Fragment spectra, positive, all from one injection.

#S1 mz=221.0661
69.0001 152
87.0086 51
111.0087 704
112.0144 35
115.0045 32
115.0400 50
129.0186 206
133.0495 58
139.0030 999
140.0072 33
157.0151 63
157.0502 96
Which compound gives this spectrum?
Likely formula C8H12O7 ([M+H]+, ion C8H13O7+). Estimated probability 1.00. Retention time: 0.9 min.
Fragment ions: 87.0086 = C3H3O3+; 111.0087 = C5H3O3+; 115.0400 = C5H7O3+; 129.0186 = C5H5O4+; 133.0495 = C5H9O4+; 157.0502 = C7H9O4+
Possible structures for C8H12O7 [M+H]+ (probability): 2-(2-ethoxy-2-oxoethyl)-2-hydroxybutanedioic acid, CCOC(=O)CC(O)(CC(=O)O)C(=O)O, p=40%; Citronensauredimethylester, COC(=O)CC(O)(CC(=O)OC)C(=O)O, p=4%; 3-ethoxycarbonyl-3-hydroxypentanedioic acid, CCOC(=O)C(O)(CC(=O)O)CC(=O)O, p=3%; other, p=53%

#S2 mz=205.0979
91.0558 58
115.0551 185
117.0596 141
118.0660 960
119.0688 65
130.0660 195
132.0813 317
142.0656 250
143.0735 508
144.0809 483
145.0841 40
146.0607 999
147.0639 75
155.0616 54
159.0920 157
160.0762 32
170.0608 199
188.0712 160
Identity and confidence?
Putatively Tryptophan (C11H12N2O2, [M+H]+): NC(Cc1c[nH]c2ccccc12)C(=O)O. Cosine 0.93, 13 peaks. Retention time: 1.0 min.
Fragment ions: 115.0551 = C9H7+; 118.0660 = C8H8N+; 130.0660 = C9H8N+ indolylmethyl (quinolinium); 132.0813 = C9H10N+; 142.0656 = C10H8N+; 143.0735 = C10H9N+•; 144.0809 = C10H10N+; 146.0607 = C9H8NO+; 159.0920 = C10H11N2+ tryptophan immonium; 170.0608 = C11H8NO+; 188.0712 = C11H10NO2+

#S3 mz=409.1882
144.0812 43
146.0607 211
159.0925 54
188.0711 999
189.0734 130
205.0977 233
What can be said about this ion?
Ion formula C22H25N4O4+; adduct and structure open. Likely class: Indoles and derivatives. Estimated probability 0.99. Retention time: 1.0 min.
Fragment ions: 144.0812 = C10H10N+; 146.0607 = C9H8NO+; 159.0925 = C10H11N2+; 188.0711 = C11H10NO2+; 205.0977 = C11H13N2O2+
Possible structures for C11H12N2O2 [2M+H]+ (probability): Tryptophan, NC(Cc1c[nH]c2ccccc12)C(=O)O, p=30%; other, p=70%

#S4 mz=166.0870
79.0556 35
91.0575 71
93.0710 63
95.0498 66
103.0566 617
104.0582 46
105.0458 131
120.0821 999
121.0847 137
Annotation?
[M+H]+ of Phenylalanine (C9H11NO2); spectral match. NC(Cc1ccccc1)C(=O)O. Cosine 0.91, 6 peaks. Retention time: 1.5 min.
Fragment ions: 93.0710 = C7H9+; 95.0498 = C6H7O+; 120.0821 = C8H10N+ phenylalanine immonium

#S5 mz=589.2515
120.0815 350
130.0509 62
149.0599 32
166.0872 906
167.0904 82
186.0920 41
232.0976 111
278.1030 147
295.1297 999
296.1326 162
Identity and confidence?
Ion formula C28H37N4O10+; adduct and structure open. Likely class: Carboxylic acids and derivatives. Estimated probability 1.00. Retention time: 1.5 min.
Fragment ions: 120.0815 = C8H10N+; 130.0509 = C5H8NO3+; 166.0872 = C9H12NO2+; 186.0920 = C12H12NO+; 232.0976 = C13H14NO3+; 278.1030 = C14H16NO5+; 295.1297 = C14H19N2O5+

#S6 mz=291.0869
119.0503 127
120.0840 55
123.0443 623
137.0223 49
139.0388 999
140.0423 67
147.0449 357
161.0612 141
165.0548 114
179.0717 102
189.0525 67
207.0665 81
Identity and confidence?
epicatechin, C15H14O6, [M+H]+, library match (level 2). SMILES Oc1cc(O)c2c(c1)OC(c1ccc(O)c(O)c1)C(O)C2 The spectrum does not separate it from 3`,4,4`,5,7-Pentahydroxyflavan (Oc1cc(O)c2c(c1)OC(c1ccc(O)c(O)c1)CC2O). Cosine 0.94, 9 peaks. Retention time: 1.7 min.
Fragment ions: 119.0503 = C8H7O+; 123.0443 = C7H7O2+; 139.0388 = C7H7O3+; 147.0449 = C9H7O2+; 161.0612 = C10H9O2+; 165.0548 = C9H9O3+; 179.0717 = C10H11O3+; 207.0665 = C11H11O4+

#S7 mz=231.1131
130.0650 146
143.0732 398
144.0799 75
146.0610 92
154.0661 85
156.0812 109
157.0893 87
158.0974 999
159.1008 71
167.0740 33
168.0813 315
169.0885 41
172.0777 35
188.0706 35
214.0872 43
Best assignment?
Level 2: Tetrahydroharman-3-carboxylic acid | C13H14N2O2 | [M+H]+ | c12[nH]c3ccccc3c1CC(C(=O)O)NC2C. Compound class: Harmala alkaloids. Retention time: 1.9 min.
Fragment ions: 130.0650 = C9H8N+ indolylmethyl (quinolinium); 143.0732 = C10H9N+•; 146.0610 = C9H8NO+; 154.0661 = C11H8N+; 156.0812 = C11H10N+; 158.0974 = C11H12N+; 168.0813 = C12H10N+; 188.0706 = C11H10NO2+; 214.0872 = C13H12NO2+

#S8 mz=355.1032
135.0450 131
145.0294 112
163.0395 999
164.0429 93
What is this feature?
Neutral formula C16H18O9 ([M+H]+); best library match Chlorogenic Acid, SMILES C1(OC(=O)C=Cc2ccc(O)c(O)c2)CC(O)(C(=O)O)CC(O)C1O. Ambiguous: Cryptochlorogenic acid (O=C(C=Cc1ccc(O)c(O)c1)OC1C(O)CC(O)(C(=O)O)CC1O) fits too. Belongs to Organooxygen compounds. Retention time: 2.2 min.
Fragment ions: 135.0450 = C8H7O2+; 145.0294 = C9H5O2+; 163.0395 = C9H7O3+

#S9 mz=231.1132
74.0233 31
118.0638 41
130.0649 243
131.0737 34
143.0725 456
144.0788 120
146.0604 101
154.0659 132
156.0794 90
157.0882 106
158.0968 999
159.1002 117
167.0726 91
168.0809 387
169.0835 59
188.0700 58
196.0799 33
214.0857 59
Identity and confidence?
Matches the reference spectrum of Tetrahydroharman-3-carboxylic acid. Formula C13H14N2O2, ion [M+H]+, structure CC1NC(C(=O)O)Cc2c1[nH]c1ccccc21. Class: Alkaloids and derivatives > Harmala alkaloids. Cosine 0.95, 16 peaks. Retention time: 2.7 min.
Fragment ions: 74.0233 = C2H4NO2+; 130.0649 = C9H8N+ indolylmethyl (quinolinium); 146.0604 = C9H8NO+; 154.0659 = C11H8N+; 158.0968 = C11H12N+; 168.0809 = C12H10N+

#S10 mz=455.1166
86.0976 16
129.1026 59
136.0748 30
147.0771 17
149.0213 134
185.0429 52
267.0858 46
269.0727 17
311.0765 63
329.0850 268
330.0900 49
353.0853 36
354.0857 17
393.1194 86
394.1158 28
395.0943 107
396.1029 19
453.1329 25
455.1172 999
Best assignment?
Tentative: Licoagroside B (C18H24O12, [M+Na]+), Cc1occc(=O)c1OC1OC(COC(=O)CC(C)(O)CC(=O)O)C(O)C(O)C1O, or a close isomer. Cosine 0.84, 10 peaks. Retention time: 3.1 min.
Fragment ions: 149.0213 = C6H6NaO3+; 185.0429 = C6H10NaO5+; 329.0850 = C12H18NaO9+; 353.0853 = C14H18NaO9+; 393.1194 = C17H22NaO9+; 395.0943 = C16H20NaO10+; 455.1172 = precursor

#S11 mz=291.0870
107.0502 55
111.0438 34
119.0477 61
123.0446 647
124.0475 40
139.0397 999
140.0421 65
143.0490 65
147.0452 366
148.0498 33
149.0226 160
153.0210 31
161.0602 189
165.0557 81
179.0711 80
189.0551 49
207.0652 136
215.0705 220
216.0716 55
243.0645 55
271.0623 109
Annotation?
epicatechin, C15H14O6, [M+H]+, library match (level 2). SMILES Oc1cc(O)c2c(c1)OC(c1ccc(O)c(O)c1)C(O)C2 Alternative with the same formula: 3`,4,4`,5,7-Pentahydroxyflavan (Oc1cc(O)c2c(c1)OC(c1ccc(O)c(O)c1)CC2O). Class: Flavonoids. Retention time: 3.1 min.
Fragment ions: 111.0438 = C6H7O2+; 123.0446 = C7H7O2+; 139.0397 = C7H7O3+; 143.0490 = C10H7O+; 147.0452 = C9H7O2+; 161.0602 = C10H9O2+; 165.0557 = C9H9O3+; 179.0711 = C10H11O3+; 189.0551 = C11H9O3+; 207.0652 = C11H11O4+

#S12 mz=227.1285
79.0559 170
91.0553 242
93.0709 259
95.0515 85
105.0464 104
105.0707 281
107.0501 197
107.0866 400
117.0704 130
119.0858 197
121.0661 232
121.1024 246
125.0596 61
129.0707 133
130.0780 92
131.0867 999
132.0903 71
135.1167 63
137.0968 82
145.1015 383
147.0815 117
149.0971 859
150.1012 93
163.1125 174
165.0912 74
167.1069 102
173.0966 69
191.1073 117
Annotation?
Level 2: 12-hydroxyjasmonic acid | C12H18O4 | [M+H]+ | O=C(O)CC1CCC(=O)C1CC=CCCO. Belongs to Lipids and lipid-like molecules > Fatty Acyls. Retention time: 3.2 min.
Fragment ions: 91.0553 = C7H7+; 93.0709 = C7H9+; 105.0707 = C8H9+; 107.0501 = C7H7O+; 107.0866 = C8H11+; 117.0704 = C9H9+; 119.0858 = C9H11+; 121.0661 = C8H9O+; 121.1024 = C9H13+; 125.0596 = C7H9O2+; 129.0707 = C10H9+; 131.0867 = C10H11+; 135.1167 = C10H15+; 137.0968 = C9H13O+; 145.1015 = C11H13+; 147.0815 = C10H11O+; 149.0971 = C10H13O+; 163.1125 = C11H15O+; 165.0912 = C10H13O2+; 167.1069 = C10H15O2+; 173.0966 = C12H13O+; 191.1073 = C12H15O2+

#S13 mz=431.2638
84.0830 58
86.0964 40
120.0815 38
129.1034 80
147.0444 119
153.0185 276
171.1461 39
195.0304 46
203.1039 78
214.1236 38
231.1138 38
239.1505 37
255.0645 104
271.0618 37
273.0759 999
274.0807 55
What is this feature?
No annotation. Retention time: 3.7 min.

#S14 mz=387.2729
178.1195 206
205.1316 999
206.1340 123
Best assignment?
Ion formula C20H36N4NaO2+; adduct and structure open. Estimated probability 0.98. Retention time: 4.1 min.
Fragment ions: 205.1316 = C10H18N2NaO+

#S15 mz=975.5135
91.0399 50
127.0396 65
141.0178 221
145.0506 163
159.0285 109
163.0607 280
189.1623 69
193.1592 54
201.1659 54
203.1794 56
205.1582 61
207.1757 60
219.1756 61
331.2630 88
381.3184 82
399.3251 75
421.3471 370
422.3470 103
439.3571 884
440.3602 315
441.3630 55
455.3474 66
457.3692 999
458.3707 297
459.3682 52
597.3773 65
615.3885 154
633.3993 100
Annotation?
Likely formula C48H78O20 ([M+H]+, ion C48H79O20+). Estimated probability 0.95. Retention time: 4.8 min.
Fragment ions: 91.0399 = C3H7O3+; 127.0396 = C6H7O3+; 145.0506 = C6H9O4+; 159.0285 = C6H7O5+; 163.0607 = C6H11O5+; 193.1592 = C13H21O+; 203.1794 = C15H23+; 207.1757 = C14H23O+; 219.1756 = C15H23O+; 331.2630 = C22H35O2+; 381.3184 = C27H41O+; 399.3251 = C27H43O2+; 421.3471 = C30H45O+; 439.3571 = C30H47O2+; 457.3692 = C30H49O3+; 459.3682 = C26H51O6+; 615.3885 = C36H55O8+; 633.3993 = C36H57O9+

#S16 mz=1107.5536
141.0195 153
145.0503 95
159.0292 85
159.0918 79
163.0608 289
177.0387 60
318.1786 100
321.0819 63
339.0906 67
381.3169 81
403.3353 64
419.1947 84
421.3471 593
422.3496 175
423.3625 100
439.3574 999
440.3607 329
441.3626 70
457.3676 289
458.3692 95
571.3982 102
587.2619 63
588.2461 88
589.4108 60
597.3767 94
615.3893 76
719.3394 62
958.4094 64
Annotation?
[M+H]+ of C53H86O24; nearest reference CC1(C)CC2C3=CCC4C5(C)CCC(OC6OC(C(=O)O)C(O)C(O)C6OC6OC(CO)C(O)C(O)C6O)C(C)(CO)C5CCC4(C)C3(C)CCC2(C)C(OC2OCC(O)C(OC3OC(CO)C(O)C(O)C3O)C2O)C1O, or a close isomer. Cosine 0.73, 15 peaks. Retention time: 5.0 min.
Fragment ions: 141.0195 = C6H5O4+; 145.0503 = C6H9O4+; 159.0292 = C6H7O5+; 163.0608 = C6H11O5+; 321.0819 = C12H17O10+; 403.3353 = C30H43+; 421.3471 = C30H45O+; 423.3625 = C30H47O+; 439.3574 = C30H47O2+; 457.3676 = C30H49O3+; 615.3893 = C36H55O8+

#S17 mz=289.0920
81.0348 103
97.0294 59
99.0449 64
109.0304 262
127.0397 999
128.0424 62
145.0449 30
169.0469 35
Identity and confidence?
Ion formula C12H17O8+; adduct and structure open. Estimated probability 1.00. Retention time: 5.0 min.
Fragment ions: 97.0294 = C5H5O2+; 99.0449 = C5H7O2+; 127.0397 = C6H7O3+

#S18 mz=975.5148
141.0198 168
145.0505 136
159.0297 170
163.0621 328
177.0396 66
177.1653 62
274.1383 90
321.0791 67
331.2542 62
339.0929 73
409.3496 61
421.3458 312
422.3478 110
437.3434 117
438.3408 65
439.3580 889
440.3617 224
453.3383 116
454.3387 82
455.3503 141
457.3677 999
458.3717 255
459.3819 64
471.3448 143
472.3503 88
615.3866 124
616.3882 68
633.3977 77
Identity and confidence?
Likely formula C48H78O20 ([M+H]+, ion C48H79O20+). Estimated probability 0.91. Retention time: 5.2 min.
Fragment ions: 141.0198 = C6H5O4+; 145.0505 = C6H9O4+; 159.0297 = C6H7O5+; 177.0396 = C6H9O6+; 177.1653 = C13H21+; 339.0929 = C12H19O11+; 409.3496 = C29H45O+; 421.3458 = C30H45O+; 437.3434 = C30H45O2+; 439.3580 = C30H47O2+; 453.3383 = C30H45O3+; 457.3677 = C30H49O3+

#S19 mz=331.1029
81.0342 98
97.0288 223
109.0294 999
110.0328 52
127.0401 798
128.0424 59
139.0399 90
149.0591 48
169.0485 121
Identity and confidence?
Ion formula C14H19O9+; adduct and structure open. Estimated probability 1.00. Retention time: 5.4 min.
Fragment ions: 81.0342 = C5H5O+; 97.0288 = C5H5O2+; 109.0294 = C6H5O2+; 127.0401 = C6H7O3+; 139.0399 = C7H7O3+
Possible structures for C14H20O10 [M+H-H2O]+ (probability): CC(=O)OCC1OC(O)C(OC(C)=O)C(OC(C)=O)C1OC(C)=O, p=18%; other, p=82%

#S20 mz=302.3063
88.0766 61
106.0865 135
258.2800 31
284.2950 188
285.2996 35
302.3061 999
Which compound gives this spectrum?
Ion formula C18H40NO2+; adduct and structure open. Likely class: Fatty Acyls. Estimated probability 1.00. Retention time: 6.4 min.
Fragment ions: 258.2800 = C16H36NO+; 284.2950 = C18H38NO+; 302.3061 = precursor

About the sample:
Source given for the study: food metagenome
Acquired on: maXis
Sample: material: food; method: C18 reverse phase, positive ESI, maXis Impact HD; extract: ethanol-water
Dataset: GFOP - Food - Plate1-26;28
Accession: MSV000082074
